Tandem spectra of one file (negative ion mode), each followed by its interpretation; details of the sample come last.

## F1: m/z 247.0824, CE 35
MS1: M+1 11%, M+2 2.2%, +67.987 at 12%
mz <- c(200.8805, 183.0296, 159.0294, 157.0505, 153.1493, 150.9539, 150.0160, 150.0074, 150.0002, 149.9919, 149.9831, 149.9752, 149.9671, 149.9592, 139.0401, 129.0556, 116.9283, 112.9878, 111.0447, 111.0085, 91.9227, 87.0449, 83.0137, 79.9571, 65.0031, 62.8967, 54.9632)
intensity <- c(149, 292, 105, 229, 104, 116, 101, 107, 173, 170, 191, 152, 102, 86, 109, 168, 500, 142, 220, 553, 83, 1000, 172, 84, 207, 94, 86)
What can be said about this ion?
Main product ions: 183.0296 C8H7O5-, 111.0085 C5H3O3-, 87.0449 C4H7O2-. Ion C10H15O7-, likely [M-H]- of C10H16O7; structure open. Class: Carboxylic acids and derivatives. Retention time: 7.8 min.
Structure candidates for C10H16O7 [M-H]-, most likely first: CCOC(=O)CC(O)(CC(=O)OCC)C(=O)O (49%); 5-ethoxy-3-ethoxycarbonyl-3-hydroxy-5-oxopentanoic acid, CCOC(=O)CC(O)(CC(=O)O)C(=O)OCC (19%); other (32%)

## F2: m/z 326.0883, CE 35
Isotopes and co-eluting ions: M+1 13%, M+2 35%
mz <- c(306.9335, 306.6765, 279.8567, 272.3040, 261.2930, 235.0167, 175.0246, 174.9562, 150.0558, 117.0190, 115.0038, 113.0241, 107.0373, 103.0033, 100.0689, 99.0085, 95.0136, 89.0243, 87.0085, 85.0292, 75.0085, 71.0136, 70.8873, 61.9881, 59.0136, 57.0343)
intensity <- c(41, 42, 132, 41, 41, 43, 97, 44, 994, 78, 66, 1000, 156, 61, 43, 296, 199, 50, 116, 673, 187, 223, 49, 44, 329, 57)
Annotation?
Fragment formulas: 150.0558 C8H8NO2-, 113.0241 C5H5O3-, 85.0292 C4H5O2-, 59.0136 C2H3O2-. Acetaminophen glucuronide, C14H17NO8, [M-H]-, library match (level 2). SMILES CC(=O)Nc1ccc(OC2OC(C(=O)O)C(O)C(O)C2O)cc1 Stereochemistry is not determined. Retention time: 4.3 min.

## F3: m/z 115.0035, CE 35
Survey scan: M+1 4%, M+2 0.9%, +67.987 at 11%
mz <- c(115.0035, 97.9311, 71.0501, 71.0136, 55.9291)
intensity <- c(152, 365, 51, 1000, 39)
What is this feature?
Ion C4H3O4-, likely [M-H]- of C4H4O4; structure open. Retention time: 2.2 min.
Structure candidates for C4H4O4 [M-H]-, most likely first: Fumaric acid, O=C(O)C=CC(=O)O (36%); 5,5-dihydroxyfuran-2-one, O=C1C=CC(O)(O)O1 (11%); 3-hydroxy-4-oxobut-2-enoic acid, O=CC(O)=CC(=O)O (8%); other (45%)

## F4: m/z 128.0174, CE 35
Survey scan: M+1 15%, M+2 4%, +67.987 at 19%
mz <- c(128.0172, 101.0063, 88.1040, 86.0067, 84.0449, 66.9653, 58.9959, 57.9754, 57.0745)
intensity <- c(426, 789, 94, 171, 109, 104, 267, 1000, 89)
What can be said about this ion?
Main product ions: 101.0063 C4H5OS-, 86.0067 C3H4NS-, 84.0449 C4H6NO-, 58.9959 C2H3S-, 57.9754 CNS-. Composition C5H6NOS-; not identified further. Retention time: 5.8 min.

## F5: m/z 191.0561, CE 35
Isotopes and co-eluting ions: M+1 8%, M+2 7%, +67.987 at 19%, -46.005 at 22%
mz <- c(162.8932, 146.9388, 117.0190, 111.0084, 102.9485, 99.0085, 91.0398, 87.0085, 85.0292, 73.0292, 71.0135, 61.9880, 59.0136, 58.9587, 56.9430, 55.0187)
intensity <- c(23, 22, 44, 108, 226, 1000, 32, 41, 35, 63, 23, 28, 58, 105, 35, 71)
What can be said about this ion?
Composition C7H11O6-; not identified further. Retention time: 3.7 min.

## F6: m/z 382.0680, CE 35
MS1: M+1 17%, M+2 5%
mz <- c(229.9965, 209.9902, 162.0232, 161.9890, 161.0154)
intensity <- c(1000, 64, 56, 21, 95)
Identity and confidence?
Level 2: Pantoprazole | C16H15F2N3O4S | [M-H]- | COc1ccnc(CS(=O)c2nc3ccc(OC(F)F)cc3[nH]2)c1OC. Retention time: 8.5 min.

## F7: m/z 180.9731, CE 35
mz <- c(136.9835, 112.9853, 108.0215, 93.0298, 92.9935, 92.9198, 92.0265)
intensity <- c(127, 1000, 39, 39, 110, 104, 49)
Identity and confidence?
Composition C3HF3NaO4-; not identified further. Another ion of the same compound would help confirm this. Retention time: 9.2 min.

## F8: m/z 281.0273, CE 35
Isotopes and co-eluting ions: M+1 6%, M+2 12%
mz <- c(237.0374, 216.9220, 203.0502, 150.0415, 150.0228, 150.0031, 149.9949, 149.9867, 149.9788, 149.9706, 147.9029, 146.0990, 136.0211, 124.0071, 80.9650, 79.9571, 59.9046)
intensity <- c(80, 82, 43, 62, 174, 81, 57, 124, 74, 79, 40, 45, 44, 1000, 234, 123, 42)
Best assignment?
Ion C8H13N2O5S2-, likely [M-H]- of C8H14N2O5S2; structure open. Retention time: 3.6 min.

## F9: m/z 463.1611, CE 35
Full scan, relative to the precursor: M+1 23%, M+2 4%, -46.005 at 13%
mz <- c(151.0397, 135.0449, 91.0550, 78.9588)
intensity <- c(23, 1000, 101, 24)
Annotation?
Peaks explained: 135.0449 C8H7O2-, 91.0550 C7H7-. Composition C23H27O10-; not identified further. Retention time: 9.3 min.

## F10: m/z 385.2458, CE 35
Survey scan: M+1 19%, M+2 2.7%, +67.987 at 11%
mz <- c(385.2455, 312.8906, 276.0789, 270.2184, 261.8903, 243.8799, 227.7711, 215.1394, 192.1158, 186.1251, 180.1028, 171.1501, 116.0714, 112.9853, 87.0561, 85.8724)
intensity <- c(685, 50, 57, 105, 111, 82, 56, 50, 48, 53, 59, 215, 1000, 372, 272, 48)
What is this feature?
Ion C18H33N4O5-, likely [M-H]- of C18H34N4O5; structure open. Retention time: 6.9 min.
Structure candidates for C18H34N4O5 [M-H]-, most likely first: CC(N)C(=O)NC(C(=O)NC(C(=O)NC(C(=O)O)C(C)C)C(C)C)C(C)C (in silico) (22%); other (78%)

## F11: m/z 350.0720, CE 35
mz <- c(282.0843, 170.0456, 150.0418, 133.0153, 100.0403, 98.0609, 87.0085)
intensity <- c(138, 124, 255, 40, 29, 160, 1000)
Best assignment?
Composition C11H13N5NaO7-; not identified further. Another ion of the same compound would help confirm this. Retention time: 3.1 min.

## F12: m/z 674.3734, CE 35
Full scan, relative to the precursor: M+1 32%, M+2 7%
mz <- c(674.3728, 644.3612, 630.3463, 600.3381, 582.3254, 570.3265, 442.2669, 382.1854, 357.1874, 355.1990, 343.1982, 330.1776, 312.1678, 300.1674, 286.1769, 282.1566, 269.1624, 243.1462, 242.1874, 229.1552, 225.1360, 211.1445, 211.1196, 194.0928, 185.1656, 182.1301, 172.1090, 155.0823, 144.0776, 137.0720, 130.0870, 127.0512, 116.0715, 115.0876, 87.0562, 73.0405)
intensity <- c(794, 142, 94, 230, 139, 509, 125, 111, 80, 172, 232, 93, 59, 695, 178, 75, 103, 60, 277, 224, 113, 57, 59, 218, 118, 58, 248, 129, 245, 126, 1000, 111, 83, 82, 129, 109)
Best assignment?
Composition C29H52N7O11-; not identified further. Retention time: 7.7 min.

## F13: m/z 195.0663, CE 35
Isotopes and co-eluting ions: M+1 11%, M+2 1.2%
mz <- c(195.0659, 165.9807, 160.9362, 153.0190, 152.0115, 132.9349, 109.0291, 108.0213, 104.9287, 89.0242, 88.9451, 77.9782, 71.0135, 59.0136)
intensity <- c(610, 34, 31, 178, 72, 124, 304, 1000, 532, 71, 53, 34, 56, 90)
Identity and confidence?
Ion C10H11O4-, likely [M-H]- of C10H12O4; structure open. Retention time: 8.7 min.

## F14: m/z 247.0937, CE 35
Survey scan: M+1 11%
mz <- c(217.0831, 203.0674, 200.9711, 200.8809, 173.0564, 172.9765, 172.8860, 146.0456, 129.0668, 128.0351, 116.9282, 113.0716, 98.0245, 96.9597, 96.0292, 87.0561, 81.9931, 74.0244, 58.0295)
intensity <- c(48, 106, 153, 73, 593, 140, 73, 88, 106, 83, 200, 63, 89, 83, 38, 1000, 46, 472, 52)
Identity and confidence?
Composition C9H15N2O6-; not identified further. Retention time: 2.3 min.

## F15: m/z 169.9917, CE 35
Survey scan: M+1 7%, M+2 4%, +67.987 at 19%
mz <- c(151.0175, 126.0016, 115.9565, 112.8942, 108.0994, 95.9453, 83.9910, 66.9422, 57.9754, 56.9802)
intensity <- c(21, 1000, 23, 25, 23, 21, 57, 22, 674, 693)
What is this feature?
Ion C6H4NO3S-, likely [M-H]- of C6H5NO3S; structure open. Retention time: 6.3 min.
Structure candidates for C6H5NO3S [M-H]-, most likely first: 2-acetyl-1,3-thiazole-4-carboxylic acid, CC(=O)c1nc(C(=O)O)cs1 (23%); 5-acetyl-1,3-thiazole-2-carboxylic acid, CC(=O)c1cnc(C(=O)O)s1 (4%); 2-acetyl-1,3-thiazole-5-carboxylic acid, CC(=O)c1ncc(C(=O)O)s1 (3%); other (70%)

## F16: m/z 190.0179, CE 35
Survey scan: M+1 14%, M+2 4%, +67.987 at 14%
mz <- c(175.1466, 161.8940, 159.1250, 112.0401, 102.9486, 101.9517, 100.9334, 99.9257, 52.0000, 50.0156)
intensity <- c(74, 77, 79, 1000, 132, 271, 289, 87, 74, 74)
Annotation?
Ion C6H8NO4S-, likely [M-H]- of C6H9NO4S; structure open. Class: Carboxylic acids and derivatives. Retention time: 5.0 min.
Structure candidates for C6H9NO4S [M-H]-, most likely first: 2-methyl-1,3-thiazolidine-2,4-dicarboxylic acid, CC1(C(=O)O)NC(C(=O)O)CS1 (14%); 2-(2-oxopropanoylamino)-3-sulfanylpropanoic acid, CC(=O)C(=O)NC(CS)C(=O)O (in silico) (4%); other (82%)

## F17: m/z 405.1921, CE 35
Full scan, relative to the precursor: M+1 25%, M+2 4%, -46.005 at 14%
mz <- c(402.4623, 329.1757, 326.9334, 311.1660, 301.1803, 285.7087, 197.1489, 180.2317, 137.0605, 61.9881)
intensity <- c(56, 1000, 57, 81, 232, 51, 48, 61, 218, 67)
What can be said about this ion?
Composition C22H29O7-; not identified further. Retention time: 8.9 min.

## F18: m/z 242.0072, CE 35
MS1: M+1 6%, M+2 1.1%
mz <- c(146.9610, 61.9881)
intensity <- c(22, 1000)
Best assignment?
Formula only (level 4): ion C5H9NO8P-; adduct uncertain. Retention time: 2.2 min.

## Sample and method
Organism or sample type: Homo sapiens
Acquired on: Thermo Fusion Tribrid Orbitrap
Preparation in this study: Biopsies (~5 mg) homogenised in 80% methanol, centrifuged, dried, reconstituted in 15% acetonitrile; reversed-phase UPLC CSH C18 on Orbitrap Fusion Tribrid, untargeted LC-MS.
Treatment: before FMT-AID
Clinical group: ulcerative colitis
Material: colon biopsy
Run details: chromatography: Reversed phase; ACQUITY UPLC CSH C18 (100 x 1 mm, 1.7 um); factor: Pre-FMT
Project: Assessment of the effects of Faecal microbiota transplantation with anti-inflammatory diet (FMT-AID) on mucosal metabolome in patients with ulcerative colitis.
